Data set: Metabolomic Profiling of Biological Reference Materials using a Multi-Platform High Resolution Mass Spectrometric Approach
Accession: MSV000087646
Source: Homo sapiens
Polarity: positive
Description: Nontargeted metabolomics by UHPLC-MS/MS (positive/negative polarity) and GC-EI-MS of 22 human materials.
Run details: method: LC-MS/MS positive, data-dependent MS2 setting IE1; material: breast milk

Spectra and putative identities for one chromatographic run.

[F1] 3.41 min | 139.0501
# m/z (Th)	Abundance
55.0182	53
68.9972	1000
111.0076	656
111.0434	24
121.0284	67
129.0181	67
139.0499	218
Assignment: Ion C6H7N2O2+, likely [M+H]+ of C6H6N2O2; structure open.
Fragment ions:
- 139.0499: C6H7N2O2+ (precursor)
- 68.9972: C3HO2+
- 55.0182: C3H3O+
Chance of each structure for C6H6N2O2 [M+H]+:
- 2-aminonicotinic acid, Nc1ncccc1C(=O)O: 10%
- Urocanic acid, O=C(O)C=Cc1cnc[nH]1: 10%
- 2-methanimidoyl-1H-pyrrole-3-carboxylic acid, N=Cc1[nH]ccc1C(=O)O: 4%
- 1H-diazepine-4-carboxylic acid, O=C(O)C1=CC=CNN=C1: 4%
- 1H-1,4-diazepine-6-carboxylic acid, O=C(O)C1=CNC=CN=C1: 4%
- something else: 68%

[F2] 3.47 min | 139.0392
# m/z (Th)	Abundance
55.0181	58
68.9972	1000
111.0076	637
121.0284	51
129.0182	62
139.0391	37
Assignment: The ion is C7H7O3+.
Fragment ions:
- 139.0391: C7H7O3+ (precursor)
- 121.0284: C7H5O2+
- 111.0076: C5H3O3+
- 68.9972: C3HO2+
- 55.0181: C3H3O+

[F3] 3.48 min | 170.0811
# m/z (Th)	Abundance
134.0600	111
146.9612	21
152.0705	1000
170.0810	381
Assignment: C8H11NO3, seen as [M+H]+; assigned to pyridoxine, Cc1ncc(CO)c(CO)c1O. Class: Pyridines and derivatives.
Fragment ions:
- 170.0810: C8H12NO3+ (precursor)
- 152.0705: C8H10NO2+
- 134.0600: C8H8NO+
Chance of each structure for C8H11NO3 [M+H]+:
- pyridoxine, Cc1ncc(CO)c(CO)c1O: 90%
- something else: 10%

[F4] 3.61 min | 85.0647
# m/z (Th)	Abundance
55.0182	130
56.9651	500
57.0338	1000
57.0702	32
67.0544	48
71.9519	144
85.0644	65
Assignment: The ion is C5H9O+. May be an in-source fragment.
Fragment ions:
- 85.0644: C5H9O+ (precursor)
- 67.0544: C5H7+
- 57.0338: C3H5O+
- 55.0182: C3H3O+

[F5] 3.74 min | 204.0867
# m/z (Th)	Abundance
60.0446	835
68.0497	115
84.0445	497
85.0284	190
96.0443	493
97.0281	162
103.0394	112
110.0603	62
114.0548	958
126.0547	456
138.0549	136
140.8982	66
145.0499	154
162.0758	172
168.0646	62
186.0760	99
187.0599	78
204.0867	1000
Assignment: Level 3: related to the [M+H-H2O]+ ion of Glucosamine, NC1C(O)OC(CO)C(O)C1O, with +C2H2O (+42.0106 Da). That gives C8H14NO5+. The formula is firmer than the structure.
Fragment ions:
- 204.0867: C8H14NO5+ (precursor)
- 187.0599: C8H11O5+
- 186.0760: C8H12NO4+
- 168.0646: C8H10NO3+
- 162.0758: C6H12NO4+
- 145.0499: C6H9O4+
- 138.0549: C7H8NO2+
- 126.0547: C6H8NO2+
- 114.0548: C5H8NO2+
- 110.0603: C6H8NO+
- 103.0394: C4H7O3+
- 97.0281: C5H5O2+
- 96.0443: C5H6NO+
- 85.0284: C4H5O2+
- 84.0445: C4H6NO+
- 68.0497: C4H6N+
- 60.0446: C2H6NO+

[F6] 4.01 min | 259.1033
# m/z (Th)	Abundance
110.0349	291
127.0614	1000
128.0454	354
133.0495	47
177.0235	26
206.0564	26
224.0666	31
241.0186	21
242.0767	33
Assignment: [M+H]+, C9H14N4O5, N=C(O)c1ncn(C2OC(CO)C(O)C2O)c1N, Acadesine [level 2]. Class: Imidazole ribonucleosides and ribonucleotides.
Fragment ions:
- 242.0767: C9H12N3O5+
- 224.0666: C9H10N3O4+
- 206.0564: C9H8N3O3+
- 133.0495: C5H9O4+
- 128.0454: C4H6N3O2+
- 127.0614: C4H7N4O+
- 110.0349: C4H4N3O+

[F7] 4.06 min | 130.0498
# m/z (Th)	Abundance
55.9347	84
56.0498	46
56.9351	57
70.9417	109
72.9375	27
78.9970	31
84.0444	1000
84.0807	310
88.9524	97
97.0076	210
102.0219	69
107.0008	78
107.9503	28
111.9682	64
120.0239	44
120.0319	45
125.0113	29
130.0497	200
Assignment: The ion is C5H8NO3+. Class: Carboxylic acids and derivatives. May be an in-source fragment.
Fragment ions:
- 130.0497: C5H8NO3+ (precursor)
- 84.0444: C4H6NO+
- 56.0498: C3H6N+

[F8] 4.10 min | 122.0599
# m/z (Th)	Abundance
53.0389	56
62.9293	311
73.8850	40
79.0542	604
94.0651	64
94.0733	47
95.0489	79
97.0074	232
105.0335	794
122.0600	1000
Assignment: The ion is C7H8NO+. Class: Benzene and substituted derivatives.
Fragment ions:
- 122.0600: C7H8NO+ (precursor)
- 105.0335: C7H5O+
- 95.0489: C6H7O+
- 94.0651: C6H8N+
- 79.0542: C6H7+
- 53.0389: C4H5+

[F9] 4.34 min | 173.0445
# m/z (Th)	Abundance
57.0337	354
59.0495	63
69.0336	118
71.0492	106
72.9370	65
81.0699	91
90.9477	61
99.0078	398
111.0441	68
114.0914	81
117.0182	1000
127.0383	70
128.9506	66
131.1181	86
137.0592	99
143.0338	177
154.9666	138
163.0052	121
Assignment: The ion is C7H9O5+.
Fragment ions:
- 143.0338: C6H7O4+
- 127.0383: C6H7O3+
- 117.0182: C4H5O4+
- 111.0441: C6H7O2+
- 99.0078: C4H3O3+
- 71.0492: C4H7O+
- 69.0336: C4H5O+
- 59.0495: C3H7O+
- 57.0337: C3H5O+

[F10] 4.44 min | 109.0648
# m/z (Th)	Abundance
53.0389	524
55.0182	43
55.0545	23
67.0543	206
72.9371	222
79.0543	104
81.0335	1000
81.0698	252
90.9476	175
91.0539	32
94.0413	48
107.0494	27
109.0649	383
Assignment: The ion is C7H9O+.
Fragment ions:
- 109.0649: C7H9O+ (precursor)
- 81.0698: C6H9+
- 81.0335: C5H5O+
- 79.0543: C6H7+
- 67.0543: C5H7+
- 55.0182: C3H3O+
- 53.0389: C4H5+

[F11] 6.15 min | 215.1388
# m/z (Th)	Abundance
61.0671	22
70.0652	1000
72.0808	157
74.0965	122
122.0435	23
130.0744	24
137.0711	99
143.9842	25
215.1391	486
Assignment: The ion is C10H19N2O3+. Class: Carboxylic acids and derivatives.
Fragment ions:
- 215.1391: C10H19N2O3+ (precursor)
- 137.0711: C7H9N2O+
- 74.0965: C4H12N+
- 72.0808: C4H10N+
- 70.0652: C4H8N+

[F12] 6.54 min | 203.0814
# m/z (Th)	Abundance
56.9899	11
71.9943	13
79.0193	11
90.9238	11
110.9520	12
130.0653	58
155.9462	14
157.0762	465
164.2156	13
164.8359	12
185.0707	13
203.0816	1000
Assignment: The ion is C11H11N2O2+.
Fragment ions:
- 203.0816: C11H11N2O2+ (precursor)
- 157.0762: C10H9N2+
- 130.0653: C9H8N+

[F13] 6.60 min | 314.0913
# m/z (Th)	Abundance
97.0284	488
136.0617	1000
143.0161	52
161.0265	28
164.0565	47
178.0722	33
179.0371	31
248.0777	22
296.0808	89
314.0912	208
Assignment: Level 2: 5'-Deoxy-5'-(methylsulfinyl)adenosine | C11H15N5O4S | [M+H]+ | CS(=O)CC1OC(n2cnc3c(N)ncnc32)C(O)C1O. Class: 5'-deoxyribonucleosides.
Fragment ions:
- 314.0912: C11H16N5O4S+ (precursor)
- 178.0722: C7H8N5O+
- 164.0565: C6H6N5O+
- 143.0161: C6H7O2S+
- 136.0617: C5H6N5+ protonated adenine
- 97.0284: C5H5O2+

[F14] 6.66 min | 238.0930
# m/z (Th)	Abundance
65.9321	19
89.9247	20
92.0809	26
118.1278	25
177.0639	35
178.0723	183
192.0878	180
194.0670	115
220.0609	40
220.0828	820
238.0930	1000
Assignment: [M+H]+, C9H11N5O3, CC(O)C(O)c1cnc2[nH]c(N)nc(=O)c2n1, Biopterin [level 2].
Fragment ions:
- 238.0930: C9H12N5O3+ (precursor)
- 220.0828: C9H10N5O2+
- 194.0670: C7H8N5O2+
- 192.0878: C8H10N5O+
- 178.0723: C7H8N5O+

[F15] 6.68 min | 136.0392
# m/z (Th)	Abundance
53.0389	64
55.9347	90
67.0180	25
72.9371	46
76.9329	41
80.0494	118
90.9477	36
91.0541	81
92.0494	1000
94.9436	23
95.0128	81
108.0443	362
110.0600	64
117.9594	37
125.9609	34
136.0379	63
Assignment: The ion is C7H6NO2+.
Fragment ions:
- 136.0379: C7H6NO2+ (precursor)
- 108.0443: C6H6NO+
- 95.0128: C5H3O2+
- 92.0494: C6H6N+
- 80.0494: C5H6N+
- 53.0389: C4H5+
Chance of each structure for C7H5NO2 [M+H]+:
- 1H-pyrano[3,2-b]pyrrol-5-one, O=c1ccc2[nH]ccc2o1: 13%
- 2H-pyrano[3,4-c]pyrrol-4-one, O=c1occc2c[nH]cc12: 7%
- O=c1ccc2c[nH]cc2o1 (in silico): 6%
- 1H-pyrano[4,3-b]pyrrol-4-one, O=c1occc2[nH]ccc12: 5%
- something else: 69%

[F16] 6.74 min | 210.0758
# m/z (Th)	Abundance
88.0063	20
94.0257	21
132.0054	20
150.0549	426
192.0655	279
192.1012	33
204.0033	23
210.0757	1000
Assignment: Ion C10H12NO4+, likely [M+H]+ of C10H11NO4; structure open.
Fragment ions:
- 210.0757: C10H12NO4+ (precursor)
- 192.0655: C10H10NO3+
- 150.0549: C8H8NO2+

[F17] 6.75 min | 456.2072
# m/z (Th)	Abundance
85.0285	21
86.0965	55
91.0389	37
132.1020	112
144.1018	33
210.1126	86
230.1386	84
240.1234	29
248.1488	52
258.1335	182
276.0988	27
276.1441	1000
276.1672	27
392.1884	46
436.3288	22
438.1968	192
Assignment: The ion is C18H34NO12+.
Fragment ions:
- 438.1968: C18H32NO11+
- 276.1441: C12H22NO6+
- 258.1335: C12H20NO5+
- 248.1488: C11H22NO5+
- 230.1386: C11H20NO4+
- 210.1126: C11H16NO3+
- 132.1020: C6H14NO2+
- 86.0965: C5H12N+

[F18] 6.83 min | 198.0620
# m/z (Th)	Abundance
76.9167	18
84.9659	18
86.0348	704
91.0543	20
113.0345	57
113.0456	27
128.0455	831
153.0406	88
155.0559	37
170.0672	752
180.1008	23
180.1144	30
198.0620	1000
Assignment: Ion C6H8N5O3+, likely [M+H]+ of C6H7N5O3; structure open.
Fragment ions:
- 198.0620: C6H8N5O3+ (precursor)
- 170.0672: C5H8N5O2+
- 155.0559: C5H7N4O2+
- 153.0406: C5H5N4O2+
- 128.0455: C4H6N3O2+
- 113.0345: C4H5N2O2+

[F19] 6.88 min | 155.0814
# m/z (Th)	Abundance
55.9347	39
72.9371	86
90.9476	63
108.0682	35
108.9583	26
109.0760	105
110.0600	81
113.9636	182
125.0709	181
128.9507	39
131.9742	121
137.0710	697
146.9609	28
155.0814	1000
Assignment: Ion C7H11N2O2+, likely [M+H]+ of C7H10N2O2; structure open.
Fragment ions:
- 155.0814: C7H11N2O2+ (precursor)
- 137.0710: C7H9N2O+
- 125.0709: C6H9N2O+
- 110.0600: C6H8NO+
- 109.0760: C6H9N2+

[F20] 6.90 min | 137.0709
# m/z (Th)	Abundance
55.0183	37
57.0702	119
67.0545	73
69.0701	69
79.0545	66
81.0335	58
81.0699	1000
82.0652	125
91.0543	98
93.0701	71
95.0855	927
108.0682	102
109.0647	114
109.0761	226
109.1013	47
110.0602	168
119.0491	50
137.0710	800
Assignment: The ion is C7H9N2O+.
Fragment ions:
- 137.0710: C7H9N2O+ (precursor)
- 110.0602: C6H8NO+
- 109.0761: C6H9N2+
- 108.0682: C6H8N2+•
- 82.0652: C5H8N+
- 81.0699: C6H9+
- 81.0335: C5H5O+
- 79.0545: C6H7+
- 69.0701: C5H9+
- 67.0545: C5H7+

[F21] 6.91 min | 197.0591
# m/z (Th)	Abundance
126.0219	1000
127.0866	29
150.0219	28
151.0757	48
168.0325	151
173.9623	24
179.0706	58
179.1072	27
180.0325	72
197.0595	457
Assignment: Ion C5H13N2O4S+, likely [M+H]+ of C5H12N2O4S; structure open.
Fragment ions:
- 197.0595: C5H13N2O4S+ (precursor)
- 180.0325: C5H10NO4S+
- 168.0325: C4H10NO4S+
- 126.0219: C2H8NO3S+
Chance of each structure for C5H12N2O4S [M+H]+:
- 2-(3-aminopropanoylamino)ethanesulfonic acid, NCCC(=O)NCCS(=O)(=O)O (in silico): 20%
- 2-aminoethylsulfonyl 3-aminopropanoate, NCCC(=O)OS(=O)(=O)CCN: 3%
- something else: 77%

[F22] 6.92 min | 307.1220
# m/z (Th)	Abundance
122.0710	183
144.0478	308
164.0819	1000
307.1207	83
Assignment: Ion C14H19N4O2S+, likely [M]+ of C14H19N4O2S; structure open.
Fragment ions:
- 307.1207: C14H19N4O2S+ (precursor)
- 164.0819: C8H10N3O+
- 144.0478: C6H10NOS+
- 122.0710: C6H8N3+
Chance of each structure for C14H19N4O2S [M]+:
- CC(=O)Nc1nc(C)ncc1C[n+]1csc(CCO)c1C (in silico): 20%
- CC(=O)OCCc1sc[n+](Cc2cnc(C)nc2N)c1C: 9%
- CC(=O)Nc1ccc(C[n+]2csc(CCO)c2C)c(N)n1: 3%
- something else: 68%

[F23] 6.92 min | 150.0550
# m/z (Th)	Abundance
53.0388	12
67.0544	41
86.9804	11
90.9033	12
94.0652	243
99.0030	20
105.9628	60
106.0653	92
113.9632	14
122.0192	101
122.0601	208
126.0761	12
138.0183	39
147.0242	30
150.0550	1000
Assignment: The ion is C8H8NO2+. Class: Pyridines and derivatives.
Fragment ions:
- 150.0550: C8H8NO2+ (precursor)
- 122.0601: C7H8NO+
- 106.0653: C7H8N+
- 94.0652: C6H8N+
- 67.0544: C5H7+
- 53.0388: C4H5+
Chance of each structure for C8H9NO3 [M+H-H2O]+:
- Pyridoxal, Cc1ncc(CO)c(C=O)c1O: 30%
- something else: 70%

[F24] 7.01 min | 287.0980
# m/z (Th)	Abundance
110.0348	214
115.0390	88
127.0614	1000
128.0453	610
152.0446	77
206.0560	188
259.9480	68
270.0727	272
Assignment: Ion C10H15N4O6+, likely [M+H]+ of C10H14N4O6; structure open.
Fragment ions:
- 270.0727: C10H12N3O6+
- 206.0560: C9H8N3O3+
- 152.0446: C6H6N3O2+
- 128.0453: C4H6N3O2+
- 127.0614: C4H7N4O+
- 115.0390: C5H7O3+
- 110.0348: C4H4N3O+
Chance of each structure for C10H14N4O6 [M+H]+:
- NC(=O)c1ncn(C2OC(C(=O)O)CC(O)C2O)c1N (in silico): 16%
- NC(=O)c1ncn(C2OC(CO)C(O)C2O)c1NC=O: 9%
- NC(=O)c1c(NC=O)ncn1C1OCC(O)C(O)C1O: 4%
- something else: 71%

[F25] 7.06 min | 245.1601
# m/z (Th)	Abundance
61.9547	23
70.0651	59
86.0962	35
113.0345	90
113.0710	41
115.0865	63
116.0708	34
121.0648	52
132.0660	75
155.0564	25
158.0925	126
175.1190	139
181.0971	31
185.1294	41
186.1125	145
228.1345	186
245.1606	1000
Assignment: Ion C10H21N4O3+, likely [M+H]+ of C10H20N4O3; structure open. Class: Carboxylic acids and derivatives.
Fragment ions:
- 245.1606: C10H21N4O3+ (precursor)
- 228.1345: C10H18N3O3+
- 186.1125: C9H16NO3+
- 181.0971: C9H13N2O2+
- 175.1190: C6H15N4O2+
- 158.0925: C6H12N3O2+
- 132.0660: C5H10NO3+
- 121.0648: C8H9O+
- 116.0708: C5H10NO2+
- 115.0865: C5H11N2O+
- 113.0710: C5H9N2O+
- 113.0345: C4H5N2O2+
- 86.0962: C5H12N+
- 70.0651: C4H8N+
Chance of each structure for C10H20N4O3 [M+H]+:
- C4:0 N-Acyl Arginine, CCCC(=O)NC(CCCNC(=N)N)C(=O)O (in silico): 11%
- something else: 89%

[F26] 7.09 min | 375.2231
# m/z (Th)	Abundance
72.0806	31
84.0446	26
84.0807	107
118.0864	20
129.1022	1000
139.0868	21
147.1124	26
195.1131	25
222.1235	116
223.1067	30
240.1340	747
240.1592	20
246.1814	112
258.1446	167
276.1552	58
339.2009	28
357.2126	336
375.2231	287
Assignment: Ion C16H31N4O6+, likely [M+H]+ of C16H30N4O6; structure open. Class: Polypeptides.
Fragment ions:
- 375.2231: C16H31N4O6+ (precursor)
- 357.2126: C16H29N4O5+
- 276.1552: C11H22N3O5+
- 258.1446: C11H20N3O4+
- 246.1814: C11H24N3O3+
- 240.1340: C11H18N3O3+
- 129.1022: C6H13N2O+
- 84.0807: C5H10N+
Chance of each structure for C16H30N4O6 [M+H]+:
- Glu-Lys-Val, CC(C)C(NC(=O)C(CCCCN)NC(=O)C(N)CCC(=O)O)C(=O)O: 47%
- something else: 53%

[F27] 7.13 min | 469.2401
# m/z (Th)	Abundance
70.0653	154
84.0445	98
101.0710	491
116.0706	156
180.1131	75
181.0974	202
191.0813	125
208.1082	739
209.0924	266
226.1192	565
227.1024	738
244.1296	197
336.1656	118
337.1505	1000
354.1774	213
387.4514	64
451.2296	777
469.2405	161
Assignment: Ion C20H33N6O7+, likely [M+H]+ of C20H32N6O7; structure open.
Fragment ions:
- 469.2405: C20H33N6O7+ (precursor)
- 451.2296: C20H31N6O6+
- 354.1774: C15H24N5O5+
- 337.1505: C15H21N4O5+
- 336.1656: C15H22N5O4+
- 244.1296: C10H18N3O4+
- 227.1024: C10H15N2O4+
- 226.1192: C10H16N3O3+
- 209.0924: C10H13N2O3+
- 208.1082: C10H14N3O2+
- 191.0813: C10H11N2O2+
- 181.0974: C9H13N2O2+
- 180.1131: C9H14N3O+
- 116.0706: C5H10NO2+
- 101.0710: C4H9N2O+
- 84.0445: C4H6NO+
- 70.0653: C4H8N+
Chance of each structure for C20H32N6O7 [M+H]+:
- NC(=O)CCC(N)C(=O)N1CCCC1C(=O)NC(CCC(N)=O)C(=O)N1CCCC1C(=O)O (in silico): 13%
- something else: 87%

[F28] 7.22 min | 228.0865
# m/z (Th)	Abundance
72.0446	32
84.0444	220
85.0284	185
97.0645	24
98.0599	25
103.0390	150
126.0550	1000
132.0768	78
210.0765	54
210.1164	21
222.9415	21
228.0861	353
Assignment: The ion is C10H14NO5+.
Fragment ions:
- 228.0861: C10H14NO5+ (precursor)
- 210.0765: C10H12NO4+
- 126.0550: C6H8NO2+
- 103.0390: C4H7O3+
- 85.0284: C4H5O2+
- 84.0444: C4H6NO+
Chance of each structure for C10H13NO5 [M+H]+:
- CC1=CN(C2CC(O)C(O)O2)C(=O)CC1=O: 6%
- CC1=CN(C2COC(CO)O2)C(=O)CC1=O: 4%
- something else: 90%

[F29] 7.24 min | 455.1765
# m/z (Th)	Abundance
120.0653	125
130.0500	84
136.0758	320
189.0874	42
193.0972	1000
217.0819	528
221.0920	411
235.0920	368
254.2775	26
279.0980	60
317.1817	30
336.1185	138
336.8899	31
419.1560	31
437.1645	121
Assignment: Ion C19H27N4O9+, likely [M+H]+ of C19H26N4O9; structure open. Class: Polypeptides.
Fragment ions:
- 336.1185: C15H18N3O6+
- 279.0980: C13H15N2O5+
- 235.0920: C8H15N2O6+
- 221.0920: C11H13N2O3+
- 217.0819: C8H13N2O5+
- 193.0972: C10H13N2O2+
- 189.0874: C7H13N2O4+
- 136.0758: C8H10NO+
- 130.0500: C5H8NO3+
- 120.0653: C4H10NO3+
Chance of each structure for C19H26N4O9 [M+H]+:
- CC(O)C(NC(=O)C(CC(=O)O)NC(=O)C(Cc1ccc(O)cc1)NC(=O)CN)C(=O)O (in silico): 22%
- something else: 78%
